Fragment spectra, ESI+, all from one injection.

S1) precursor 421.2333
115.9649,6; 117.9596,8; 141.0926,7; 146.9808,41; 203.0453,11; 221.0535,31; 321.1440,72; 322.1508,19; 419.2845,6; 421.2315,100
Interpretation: C18H39O7P, seen as [M+Na]+. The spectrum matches Tri(butoxyethyl)phosphate, CCCCOCCOP(=O)(OCCOCCCC)OCCOCCCC (MSI level 2). Isomers are not excluded. Retention time: 665 s.
Peak assignments: 141.0926 C8H13O2+; 203.0453 C6H13NaO4P+; 321.1440 C12H27NaO6P+; 421.2315 C18H39NaO7P+ (precursor)

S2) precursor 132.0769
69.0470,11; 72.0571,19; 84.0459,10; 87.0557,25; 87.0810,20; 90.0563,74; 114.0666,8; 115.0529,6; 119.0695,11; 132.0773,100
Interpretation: Creatine, C4H9N3O2, [M+H]+, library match (level 2). SMILES OC(=O)CN(C)C(=N)N. Compound class: Organic acids and derivatives / Carboxylic acids and derivatives. Retention time: 16 s.
Peak assignments: 87.0557 C3H7N2O+; 90.0563 C3H8NO2+; 114.0666 C4H8N3O+; 132.0773 C4H10N3O2+ (precursor)

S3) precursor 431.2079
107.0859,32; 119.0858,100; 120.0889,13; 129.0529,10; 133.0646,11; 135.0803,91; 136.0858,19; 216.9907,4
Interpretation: Ion formula C24H31O7+; adduct and structure open. Retention time: 349 s.
Peak assignments: 107.0859 C8H11+; 119.0858 C9H11+; 133.0646 C9H9O+; 135.0803 C9H11O+

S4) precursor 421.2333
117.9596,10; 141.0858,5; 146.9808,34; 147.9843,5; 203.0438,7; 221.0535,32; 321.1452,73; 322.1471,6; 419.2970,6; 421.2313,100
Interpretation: Putatively Tri(butoxyethyl)phosphate (C18H39O7P, [M+Na]+): CCCCOCCOP(=O)(OCCOCCCC)OCCOCCCC A positional isomer or stereoisomer could give the same spectrum. Class: Organic acids and derivatives / Organic phosphoric acids and derivatives. Retention time: 720 s.
Peak assignments: 321.1452 C12H27NaO6P+; 421.2313 C18H39NaO7P+ (precursor)

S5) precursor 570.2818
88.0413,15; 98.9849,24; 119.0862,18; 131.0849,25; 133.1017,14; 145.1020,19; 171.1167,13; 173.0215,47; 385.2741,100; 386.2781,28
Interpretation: Tentative: LPS 22:6 (C28H44NO9P, [M+H]+). Compound class: lysophosphatidylserine. Retention time: 373 s.
Peak assignments: 98.9849 H4O4P+; 119.0862 C9H11+; 133.1017 C10H13+; 145.1020 C11H13+; 171.1167 C13H15+; 173.0215 C3H10O6P+

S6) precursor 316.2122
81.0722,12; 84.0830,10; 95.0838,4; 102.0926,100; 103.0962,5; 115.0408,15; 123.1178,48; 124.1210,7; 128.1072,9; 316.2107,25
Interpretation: Likely formula C16H29NO5 ([M+H]+, ion C16H30NO5+). Likely class: Fatty Acyls. Retention time: 146 s.
Peak assignments: 102.0926 C5H12NO+; 123.1178 C9H15+; 128.1072 C7H14NO+; 316.2107 C16H30NO5+ (precursor)
Structure candidates for C16H29NO5 [M+H]+, most likely first: COC(=O)CCC(=O)OCCN1C(C)(C)CC(O)CC1(C)C, p=0.11; CC1(C)CC(OC(=O)CCCC(=O)O)CC(C)(C)N1CCO (in silico), p=0.03; COC(=O)CCC(=O)OC1CC(C)(C)N(CCO)C(C)(C)C1 (in silico), p=0.03; other, p=0.83

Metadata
Organism or sample type: Mus musculus
MS platform: impact
Study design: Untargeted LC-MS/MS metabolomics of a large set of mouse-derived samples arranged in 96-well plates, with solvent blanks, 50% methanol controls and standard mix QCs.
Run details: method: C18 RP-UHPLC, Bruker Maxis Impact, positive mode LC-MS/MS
